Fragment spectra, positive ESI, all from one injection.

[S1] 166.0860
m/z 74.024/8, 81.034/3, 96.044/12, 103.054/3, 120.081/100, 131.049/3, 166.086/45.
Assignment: Ion formula C9H12NO2+; adduct and structure open. (p = 1.00). It comes off at 0.6 min.
Peak formulas, by exact mass: 74.024: C2H4NO2+; 96.044: C5H6NO+; 120.081: C8H10N+; 166.086: precursor

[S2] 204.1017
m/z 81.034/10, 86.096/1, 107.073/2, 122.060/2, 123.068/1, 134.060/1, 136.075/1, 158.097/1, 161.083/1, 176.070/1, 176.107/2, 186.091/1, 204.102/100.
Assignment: Ion formula C12H14NO2+; adduct and structure open. (p = 1.00). It comes off at 0.7 min.
Peak formulas, by exact mass: 81.034: C5H5O+; 107.073: C7H9N+•; 122.060: C7H8NO+; 134.060: C8H8NO+; 136.075: C8H10NO+; 158.097: C11H12N+; 176.070: C10H10NO2+; 176.107: C11H14NO+; 186.091: C12H12NO+; 204.102: precursor

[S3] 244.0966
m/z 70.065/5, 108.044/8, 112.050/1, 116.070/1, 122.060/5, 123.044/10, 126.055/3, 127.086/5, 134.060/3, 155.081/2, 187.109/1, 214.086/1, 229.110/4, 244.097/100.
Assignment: Ion formula C14H14NO3+; adduct and structure open. (p = 0.90). It comes off at 0.6 min.
Peak formulas, by exact mass: 70.065: C4H8N+; 108.044: C6H6NO+; 122.060: C7H8NO+; 123.044: C7H7O2+; 126.055: C6H8NO2+; 134.060: C8H8NO+; 214.086: C13H12NO2+; 244.097: precursor

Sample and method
Organism or sample type: Paenibacillus polymyxa
Acquired on: Q Exactive
Study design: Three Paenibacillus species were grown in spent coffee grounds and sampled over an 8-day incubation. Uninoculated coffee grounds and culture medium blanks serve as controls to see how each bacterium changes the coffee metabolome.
Extract: methanol-water 1:1
Treatment: inoculated with Paenibacillus
Method: C18 positive mode Q Exactive
Time: 2 days
Material: spent coffee grounds
Project: Paenibacillus in spent coffee grounds
Tags: Paenibacillus, Coffee, Food
